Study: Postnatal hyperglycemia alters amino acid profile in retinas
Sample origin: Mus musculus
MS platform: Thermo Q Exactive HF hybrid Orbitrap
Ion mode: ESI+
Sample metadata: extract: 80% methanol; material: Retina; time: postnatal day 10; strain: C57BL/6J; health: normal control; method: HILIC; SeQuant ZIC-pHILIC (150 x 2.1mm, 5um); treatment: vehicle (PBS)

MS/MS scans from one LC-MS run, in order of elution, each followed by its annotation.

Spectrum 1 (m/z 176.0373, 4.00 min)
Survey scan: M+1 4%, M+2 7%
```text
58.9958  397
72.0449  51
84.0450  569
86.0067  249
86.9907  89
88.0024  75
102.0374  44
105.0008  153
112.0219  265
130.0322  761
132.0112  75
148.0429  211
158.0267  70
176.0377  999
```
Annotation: The ion is C6H10NO3S+.
Peaks: 176.0377 precursor; 158.0267 C6H8NO2S+ loss of H2O; 148.0429 C5H10NO2S+ loss of CO; 132.0112 C4H6NO2S+ loss of C2H4O; 130.0322 C5H8NOS+ loss of CH2O2; 112.0219 C5H6NS+ loss of CH2O2 + H2O; 105.0008 C3H5O2S+ loss of C3H5NO; 102.0374 C4H8NS+ loss of C2H2O3; 88.0024 C2H2NO3+ loss of C4H8S; 86.9907 C3H3OS+ loss of C3H7NO2; 86.0067 C3H4NS+ loss of C3H6O3; 84.0450 C4H6NO+ loss of C2H4O2S; 72.0449 C3H6NO+; 58.9958 C2H3S+
Possible structures (probability): 2-acetyl-1,3-thiazolidine-4-carboxylic acid, CC(=O)C1NC(C(=O)O)CS1 as [M+H]+ (0.19); 2-(1,2-dihydroxyethyl)-1,3-thiazolidine-4-carboxylic acid, O=C(O)C1CSC(C(O)CO)N1 as [M+H-H2O]+ (0.04); O=CCC1NC(C(=O)O)CS1 as [M+H]+ (in silico) (0.03); something else (0.74)

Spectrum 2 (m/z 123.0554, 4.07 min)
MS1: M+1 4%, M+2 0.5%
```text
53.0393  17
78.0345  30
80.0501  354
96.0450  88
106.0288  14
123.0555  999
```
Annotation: Neutral formula C6H6N2O ([M+H]+); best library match Nicotinamide, SMILES NC(=O)c1cccnc1. Compound class: Organoheterocyclic compounds / Pyridines and derivatives.
Peaks: 123.0555 precursor; 106.0288 C6H4NO+ loss of NH3; 96.0450 C5H6NO+ loss of HCN; 80.0501 C5H6N+ loss of HNCO; 78.0345 C5H4N+ loss of CH3NO; 53.0393 C4H5+ loss of C2H2N2O

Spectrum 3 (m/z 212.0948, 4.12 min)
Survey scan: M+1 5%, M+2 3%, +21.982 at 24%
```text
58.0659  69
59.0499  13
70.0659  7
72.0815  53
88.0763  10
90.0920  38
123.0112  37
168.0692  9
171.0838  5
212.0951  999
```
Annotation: The ion is C7H18NO4S+.
Peaks: 212.0951 precursor; 168.0692 C5H14NO3S+ loss of C2H4O; 123.0112 C3H7O3S+ loss of C4H11NO; 90.0920 C4H12NO+; 88.0763 C4H10NO+; 72.0815 C4H10N+; 70.0659 C4H8N+; 59.0499 C3H7O+; 58.0659 C3H8N+
Possible structures for C7H17NO4S [M+H]+ (probability): C[N+](C)(CCO)CCCS(=O)(=O)[O-] (0.30); something else (0.70)

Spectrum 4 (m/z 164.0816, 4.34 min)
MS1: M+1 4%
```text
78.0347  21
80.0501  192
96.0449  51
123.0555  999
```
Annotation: The ion is C8H10N3O+. Class: Pyridines and derivatives.
Peaks: 123.0555 C6H7N2O+ loss of C2H3N; 96.0449 C5H6NO+ loss of C3H4N2; 80.0501 C5H6N+ loss of C3H4N2O

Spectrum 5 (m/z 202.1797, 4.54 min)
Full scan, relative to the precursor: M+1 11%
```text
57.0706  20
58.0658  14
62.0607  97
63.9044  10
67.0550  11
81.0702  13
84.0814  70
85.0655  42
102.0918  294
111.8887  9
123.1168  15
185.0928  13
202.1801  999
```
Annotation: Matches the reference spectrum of 4-Hydroxy-1-(2-hydroxyethyl)-2,2,6,6-tetramethylpiperidine. Formula C11H23NO2, ion [M+H]+, structure CC1(C)CC(O)CC(C)(C)N1CCO.
Peaks: 202.1801 precursor; 123.1168 C9H15+ loss of C2H9NO2; 102.0918 C5H12NO+; 85.0655 C5H9O+; 84.0814 C5H10N+ tetrahydropyridinium (piperidine type); 81.0702 C6H9+; 67.0550 C5H7+; 62.0607 C2H8NO+; 58.0658 C3H8N+; 57.0706 C4H9+

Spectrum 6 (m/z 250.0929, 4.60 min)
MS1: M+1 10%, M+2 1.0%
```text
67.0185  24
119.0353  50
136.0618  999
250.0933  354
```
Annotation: Ion C10H12N5O3+, likely [M+H]+ of C10H11N5O3; structure open.
Peaks: 250.0933 precursor; 136.0618 C5H6N5+; 119.0353 C5H3N4+
Possible structures for C10H11N5O3 [M+H]+ (probability): Nc1ncnc2c1ncn2C1OC(CO)C=C1O (0.10); Nc1ncnc2c1ncn2C1C=C(O)C(CO)O1 (in silico) (0.06); Nc1ncnc2c1ncn2C1OC(CO)C2OC21 (0.03); something else (0.81)

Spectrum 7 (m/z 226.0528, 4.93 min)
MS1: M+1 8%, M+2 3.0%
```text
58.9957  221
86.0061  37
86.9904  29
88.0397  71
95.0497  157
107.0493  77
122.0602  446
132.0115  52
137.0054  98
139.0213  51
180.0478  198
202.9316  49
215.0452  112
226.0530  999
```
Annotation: Ion C10H12NO3S+, likely [M+H]+ of C10H11NO3S; structure open. Class: Carboxylic acids and derivatives.
Peaks: 226.0530 precursor; 180.0478 C9H10NOS+ loss of CH2O2; 139.0213 C7H7OS+ loss of C3H5NO2; 137.0054 C7H5OS+ loss of C3H7NO2; 132.0115 C4H6NO2S+ loss of C6H6O; 122.0602 C7H8NO+; 107.0493 C7H7O+; 95.0497 C6H7O+; 88.0397 C3H6NO2+; 86.9904 C3H3OS+; 86.0061 C3H4NS+; 58.9957 C2H3S+
Possible structures for C10H11NO3S [M+H]+ (probability): 2-(2-hydroxyphenyl)-1,3-thiazolidine-4-carboxylic acid, O=C(O)C1CSC(c2ccccc2O)N1 (0.23); 2-(4-hydroxyphenyl)-1,3-thiazolidine-4-carboxylic acid, O=C(O)C1CSC(c2ccc(O)cc2)N1 (0.20); 2-(3-hydroxyphenyl)-1,3-thiazolidine-4-carboxylic acid, O=C(O)C1CSC(c2cccc(O)c2)N1 (0.05); something else (0.52)

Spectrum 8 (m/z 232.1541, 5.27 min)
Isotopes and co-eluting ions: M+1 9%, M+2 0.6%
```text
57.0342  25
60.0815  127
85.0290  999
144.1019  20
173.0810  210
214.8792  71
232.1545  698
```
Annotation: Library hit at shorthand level: CAR 4:0 | C11H22NO4 | [M]+. Branching and the place of the chain on the backbone are not determined. Belongs to acylcarnitine.
Peaks: 232.1545 precursor; 173.0810 C8H13O4+ loss of C3H9N; 144.1019 C7H14NO2+ loss of C4H8O2; 85.0290 C4H5O2+; 60.0815 C3H10N+

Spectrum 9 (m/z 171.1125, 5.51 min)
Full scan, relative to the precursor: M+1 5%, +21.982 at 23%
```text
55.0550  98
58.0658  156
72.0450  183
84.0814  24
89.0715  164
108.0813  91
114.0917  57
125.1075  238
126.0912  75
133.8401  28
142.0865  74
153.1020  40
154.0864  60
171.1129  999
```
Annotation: The ion is C8H15N2O2+.
Peaks: 171.1129 precursor; 154.0864 C8H12NO2+ loss of NH3; 153.1020 C8H13N2O+ loss of H2O; 142.0865 C7H12NO2+ loss of CH3N; 126.0912 C7H12NO+ loss of CH3NO; 125.1075 C7H13N2+ loss of CH2O2; 114.0917 C6H12NO+ loss of C2H3NO; 108.0813 C7H10N+ loss of CH5NO2; 89.0715 C3H9N2O+ loss of C5H6O; 84.0814 C5H10N+ loss of C3H5NO2; 72.0450 C3H6NO+ loss of C5H9NO; 58.0658 C3H8N+; 55.0550 C4H7+

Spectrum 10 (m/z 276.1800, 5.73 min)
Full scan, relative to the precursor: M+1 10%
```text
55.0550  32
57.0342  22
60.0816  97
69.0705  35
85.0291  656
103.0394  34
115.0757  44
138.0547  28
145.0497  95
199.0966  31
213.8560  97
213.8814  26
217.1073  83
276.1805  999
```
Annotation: Fragments are those of a acylcarnitine. Mass fits CAR 6:0;O, C13H25NO5, as [M+H]+.
Peaks: 276.1805 precursor; 217.1073 C10H17O5+ loss of C3H9N; 199.0966 C10H15O4+ loss of C3H11NO; 145.0497 C6H9O4+; 138.0547 C7H8NO2+; 115.0757 C6H11O2+; 103.0394 C4H7O3+; 85.0291 C4H5O2+; 69.0705 C5H9+; 60.0816 C3H10N+; 55.0550 C4H7+

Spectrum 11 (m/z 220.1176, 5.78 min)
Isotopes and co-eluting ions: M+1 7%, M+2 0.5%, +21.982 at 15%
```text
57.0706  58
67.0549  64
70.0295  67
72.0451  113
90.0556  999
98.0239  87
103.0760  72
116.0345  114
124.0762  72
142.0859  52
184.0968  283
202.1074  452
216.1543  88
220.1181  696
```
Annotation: Level 2: pantothenic acid | C9H17NO5 | [M+H]+ | O=C(O)CCNC(=O)C(O)C(C)(C)CO. Class: Organic oxygen compounds > Organooxygen compounds.
Peaks: 220.1181 precursor; 202.1074 C9H16NO4+ loss of H2O; 184.0968 C9H14NO3+ loss of 2 H2O; 142.0859 C7H12NO2+ loss of C2H6O3; 124.0762 C7H10NO+ loss of C2H8O4; 116.0345 C4H6NO3+; 103.0760 C5H11O2+; 98.0239 C4H4NO2+; 90.0556 C3H8NO2+; 72.0451 C3H6NO+; 70.0295 C3H4NO+; 67.0549 C5H7+; 57.0706 C4H9+

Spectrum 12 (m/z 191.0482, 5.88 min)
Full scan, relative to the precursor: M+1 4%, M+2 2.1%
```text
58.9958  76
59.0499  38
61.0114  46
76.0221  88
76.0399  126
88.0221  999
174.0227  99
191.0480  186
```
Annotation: Ion C6H11N2O3S+, likely [M+H]+ of C6H10N2O3S; structure open. Class: Carboxylic acids and derivatives.
Peaks: 191.0480 precursor; 174.0227 C6H8NO3S+ loss of NH3; 88.0221 C3H6NS+; 76.0399 C2H6NO2+; 76.0221 C2H6NS+; 61.0114 C2H5S+; 58.9958 C2H3S+
Possible structures for C6H10N2O3S [M+H]+ (probability): 2-[[(4R)-1,3-thiazolidine-4-carbonyl]amino]acetic acid, O=C(O)CNC(=O)C1CSCN1 (in silico) (0.19); something else (0.81)

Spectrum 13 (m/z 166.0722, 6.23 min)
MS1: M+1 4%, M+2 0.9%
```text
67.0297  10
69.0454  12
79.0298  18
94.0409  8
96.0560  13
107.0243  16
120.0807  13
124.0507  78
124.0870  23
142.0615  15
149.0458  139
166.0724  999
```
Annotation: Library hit: 7-MeG; C6H7N5O; [M+H]+; Cn1cnc2[nH]c(=N)nc(O)c21. Class: Organoheterocyclic compounds / Imidazopyrimidines.
Peaks: 166.0724 precursor; 149.0458 C6H5N4O+ loss of NH3; 124.0507 C5H6N3O+ loss of CH2N2; 107.0243 C5H3N2O+ loss of CH5N3; 96.0560 C4H6N3+ loss of C2H2N2O; 94.0409 C4H4N3+ loss of C2H4N2O; 79.0298 C4H3N2+ loss of C2H5N3O; 69.0454 C3H5N2+ loss of C3H3N3O; 67.0297 C3H3N2+ loss of C3H5N3O

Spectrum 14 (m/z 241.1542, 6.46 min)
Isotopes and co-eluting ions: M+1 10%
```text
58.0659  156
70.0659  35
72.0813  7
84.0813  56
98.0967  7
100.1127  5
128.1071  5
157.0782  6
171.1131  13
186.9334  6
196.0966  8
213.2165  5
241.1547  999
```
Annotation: The ion is C12H21N2O3+. Class: Carboxylic acids and derivatives.
Peaks: 241.1547 precursor; 196.0966 C10H14NO3+ loss of C2H7N; 171.1131 C8H15N2O2+ loss of C4H6O; 98.0967 C6H12N+; 84.0813 C5H10N+; 72.0813 C4H10N+; 70.0659 C4H8N+; 58.0659 C3H8N+
Possible structures (probability): N,N-dimethyl-prolyl-proline, C[N+]1(C)CCCC1C(=O)N1CCCC1C(=O)O as [M]+ (0.30); CN(C)CCC=CC(=O)N1CCCC1C(=O)O as [M+H]+ (in silico) (0.03); something else (0.67)

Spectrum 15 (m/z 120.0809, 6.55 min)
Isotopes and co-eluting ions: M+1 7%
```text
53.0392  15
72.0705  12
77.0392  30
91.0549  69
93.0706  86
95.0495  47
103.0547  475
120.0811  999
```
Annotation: The ion is C8H10N+.
Peaks: 120.0811 precursor; 103.0547 C8H7+ loss of NH3; 93.0706 C7H9+ loss of HCN; 91.0549 C7H7+ loss of CH3N; 77.0392 C6H5+ loss of C2H5N

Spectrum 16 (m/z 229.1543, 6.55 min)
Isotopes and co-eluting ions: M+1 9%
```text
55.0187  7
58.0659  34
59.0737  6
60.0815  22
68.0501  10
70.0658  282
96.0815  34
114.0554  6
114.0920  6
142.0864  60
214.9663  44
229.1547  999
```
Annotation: The ion is C11H21N2O3+.
Peaks: 229.1547 precursor; 142.0864 C7H12NO2+ loss of C4H9NO; 96.0815 C6H10N+; 70.0658 C4H8N+; 60.0815 C3H10N+; 58.0659 C3H8N+
Possible structures for C11H20N2O3 [M]+ (probability): Tmap, CC(C(=O)N1CCCC1C(=O)[O-])[N+](C)(C)C (0.30); something else (0.70)

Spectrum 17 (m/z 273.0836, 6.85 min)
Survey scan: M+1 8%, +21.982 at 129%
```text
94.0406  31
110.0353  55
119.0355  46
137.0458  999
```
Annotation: The ion is C10H9N8O2+. Class: Imidazopyrimidines.
Peaks: 137.0458 C5H5N4O+; 119.0355 C5H3N4+; 110.0353 C4H4N3O+

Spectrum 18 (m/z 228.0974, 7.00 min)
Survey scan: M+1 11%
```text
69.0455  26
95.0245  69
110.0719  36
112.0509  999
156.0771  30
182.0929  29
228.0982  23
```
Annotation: The ion is C9H14N3O4+. Class: Pyrimidine nucleosides.
Peaks: 228.0982 precursor; 112.0509 C4H6N3O+; 95.0245 C4H3N2O+

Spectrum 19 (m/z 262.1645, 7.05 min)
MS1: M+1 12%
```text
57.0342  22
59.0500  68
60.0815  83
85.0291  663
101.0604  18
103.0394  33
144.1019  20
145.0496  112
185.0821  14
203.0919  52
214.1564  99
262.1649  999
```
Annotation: Lipid: CAR 5:0;O (C12H23NO5, [M+H]+).
Peaks: 262.1649 precursor; 203.0919 C9H15O5+ loss of C3H9N; 145.0496 C6H9O4+; 103.0394 C4H7O3+; 85.0291 C4H5O2+; 60.0815 C3H10N+; 59.0500 C3H7O+

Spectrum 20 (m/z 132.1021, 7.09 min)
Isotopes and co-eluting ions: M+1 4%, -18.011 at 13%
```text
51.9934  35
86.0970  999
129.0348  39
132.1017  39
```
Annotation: The ion is C6H14NO2+. Class: Carboxylic acids and derivatives.
Peaks: 132.1017 precursor; 86.0970 C5H12N+ loss of CH2O2
Possible structures for C6H13NO2 [M+H]+ (probability): Isoleucine, CCC(C)C(N)C(=O)O (0.17); Leucine, CC(C)CC(N)C(=O)O (0.04); something else (0.79)

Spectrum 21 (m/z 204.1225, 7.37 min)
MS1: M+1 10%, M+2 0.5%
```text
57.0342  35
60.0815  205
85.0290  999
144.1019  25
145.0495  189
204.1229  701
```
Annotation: Putatively Acetylcarnitine (C9H17NO4, [M+H]+): CC(=O)OC(CC(=O)[O-])C[N+](C)(C)C.
Peaks: 204.1229 precursor; 145.0495 C6H9O4+ loss of C3H9N; 144.1019 C7H14NO2+ loss of C2H4O2; 85.0290 C4H5O2+ acylcarnitine marker; 60.0815 C3H10N+ protonated trimethylamine; 57.0342 C3H5O+

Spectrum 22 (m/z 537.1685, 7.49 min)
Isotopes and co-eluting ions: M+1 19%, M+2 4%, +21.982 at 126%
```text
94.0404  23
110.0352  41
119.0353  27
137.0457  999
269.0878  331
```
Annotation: The ion is C20H25N8O10+. Class: Purine nucleosides.
Peaks: 137.0457 C5H5N4O+; 110.0352 C4H4N3O+
Possible structures for C10H12N4O5 [2M+H]+ (probability): Inosine, O=c1nc[nH]c2c1ncn2C1OC(CO)C(O)C1O (0.30); 2-(hydroxymethyl)-5-(7H-purin-6-yloxy)oxolane-3,4-diol, OCC1OC(Oc2ncnc3nc[nH]c23)C(O)C1O (0.04); something else (0.66)

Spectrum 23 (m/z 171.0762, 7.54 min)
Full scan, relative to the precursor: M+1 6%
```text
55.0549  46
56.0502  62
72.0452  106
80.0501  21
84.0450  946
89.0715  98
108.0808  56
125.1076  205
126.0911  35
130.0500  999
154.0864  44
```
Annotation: The ion is C7H11N2O3+. Class: Carboxylic acids and derivatives.
Peaks: 130.0500 C5H8NO3+ loss of C2H3N; 89.0715 C3H9N2O+ loss of C4H2O2; 84.0450 C4H6NO+ loss of C3H5NO2; 72.0452 C3H6NO+ loss of C4H5NO2; 56.0502 C3H6N+; 55.0549 C4H7+
Possible structures for C7H12N2O4 [M+H-H2O]+ (probability): Aceglutamide, CC(=O)NC(CCC(N)=O)C(=O)O (0.30); something else (0.70)

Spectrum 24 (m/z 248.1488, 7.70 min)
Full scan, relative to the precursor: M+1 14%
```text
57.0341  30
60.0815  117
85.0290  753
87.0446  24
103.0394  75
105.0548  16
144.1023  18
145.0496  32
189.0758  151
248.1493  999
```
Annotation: C11H21NO5, seen as [M+H]+: CAR 4:0;O.
Peaks: 248.1493 precursor; 189.0758 C8H13O5+ loss of C3H9N; 144.1023 C7H14NO2+; 103.0394 C4H7O3+; 85.0290 C4H5O2+; 60.0815 C3H10N+

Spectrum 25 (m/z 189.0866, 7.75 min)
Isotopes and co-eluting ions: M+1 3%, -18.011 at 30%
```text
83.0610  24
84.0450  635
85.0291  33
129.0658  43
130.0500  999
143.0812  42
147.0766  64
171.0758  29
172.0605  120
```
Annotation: C7H12N2O4, seen as [M+H]+. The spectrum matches Aceglutamide, CC(=O)NC(CCC(N)=O)C(=O)O (MSI level 2).
Peaks: 172.0605 C7H10NO4+ loss of NH3; 171.0758 C7H11N2O3+ loss of H2O; 147.0766 C5H11N2O3+ loss of C2H2O; 143.0812 C6H11N2O2+ loss of CH2O2; 130.0500 C5H8NO3+ loss of C2H5NO; 129.0658 C5H9N2O2+ loss of C2H4O2; 84.0450 C4H6NO+; 83.0610 C4H7N2+

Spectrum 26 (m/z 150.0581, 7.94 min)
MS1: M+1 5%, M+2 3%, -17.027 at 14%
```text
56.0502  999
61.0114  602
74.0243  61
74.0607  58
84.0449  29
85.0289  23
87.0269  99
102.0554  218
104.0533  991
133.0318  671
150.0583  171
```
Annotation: C5H11NO2S, seen as [M+H]+. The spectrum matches Methionine, CSCCC(N)C(=O)O (MSI level 2). Class: Organic acids and derivatives > Carboxylic acids and derivatives.
Peaks: 150.0583 precursor; 133.0318 C5H9O2S+ loss of NH3; 104.0533 C4H10NS+ loss of CH2O2; 102.0554 C4H8NO2+ loss of CH4S; 87.0269 C4H7S+ loss of CH5NO2; 85.0289 C4H5O2+ loss of CH7NS; 84.0449 C4H6NO+ loss of CH6OS; 74.0607 C3H8NO+ loss of C2H4OS; 74.0243 C2H4NO2+ loss of C3H8S; 61.0114 C2H5S+ loss of C3H7NO2; 56.0502 C3H6N+ loss of C2H6O2S

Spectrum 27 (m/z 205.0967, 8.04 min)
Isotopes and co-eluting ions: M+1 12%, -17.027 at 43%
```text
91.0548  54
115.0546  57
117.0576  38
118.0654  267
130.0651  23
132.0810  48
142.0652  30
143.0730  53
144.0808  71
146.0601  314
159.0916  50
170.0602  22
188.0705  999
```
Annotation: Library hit: Tryptophan; C11H12N2O2; [M+H]+; NC(Cc1c[nH]c2ccccc12)C(=O)O. Compound class: Organoheterocyclic compounds > Indoles and derivatives.
Peaks: 188.0705 C11H10NO2+ loss of NH3; 170.0602 C11H8NO+ loss of H2O + NH3; 159.0916 C10H11N2+ tryptophan immonium; 146.0601 C9H8NO+ loss of C2H5NO; 144.0808 C10H10N+ loss of CH3NO2; 142.0652 C10H8N+ loss of CH5NO2; 132.0810 C9H10N+ loss of C2H3NO2; 130.0651 C9H8N+ indolylmethyl (quinolinium); 118.0654 C8H8N+ loss of C3H5NO2; 115.0546 C9H7+ loss of C2H6N2O2; 91.0548 C7H7+

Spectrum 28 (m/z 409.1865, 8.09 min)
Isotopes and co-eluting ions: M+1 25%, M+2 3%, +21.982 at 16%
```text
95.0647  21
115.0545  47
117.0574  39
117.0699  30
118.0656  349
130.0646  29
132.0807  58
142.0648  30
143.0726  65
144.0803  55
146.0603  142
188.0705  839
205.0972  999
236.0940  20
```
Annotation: The ion is C22H25N4O4+. Class: Indoles and derivatives.
Peaks: 205.0972 C11H13N2O2+; 188.0705 C11H10NO2+; 146.0603 C9H8NO+; 144.0803 C10H10N+; 132.0807 C9H10N+; 118.0656 C8H8N+; 115.0545 C9H7+

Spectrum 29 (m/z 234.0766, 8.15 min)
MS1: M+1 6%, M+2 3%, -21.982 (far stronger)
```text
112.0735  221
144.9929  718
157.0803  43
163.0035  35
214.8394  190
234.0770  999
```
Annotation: The ion is C7H17NNaO4S+. Class: Organic sulfonic acids and derivatives.
Peaks: 234.0770 precursor; 163.0035 C3H8NaO4S+ loss of C4H9N; 144.9929 C3H6NaO3S+ loss of C4H11NO; 112.0735 C4H11NNaO+
Possible structures for C7H17NO4S [M+Na]+ (probability): C[N+](C)(CCO)CCCS(=O)(=O)[O-] (0.12); something else (0.88)

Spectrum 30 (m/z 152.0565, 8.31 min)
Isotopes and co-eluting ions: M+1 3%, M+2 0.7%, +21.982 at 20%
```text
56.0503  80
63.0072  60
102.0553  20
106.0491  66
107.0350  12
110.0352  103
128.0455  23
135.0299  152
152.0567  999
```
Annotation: The ion is C5H6N5O+. Class: Imidazopyrimidines.
Peaks: 152.0567 precursor; 135.0299 C5H3N4O+ loss of NH3; 110.0352 C4H4N3O+ loss of CH2N2; 107.0350 C4H3N4+ loss of CH3NO; 56.0503 C3H6N+ loss of C2N4O
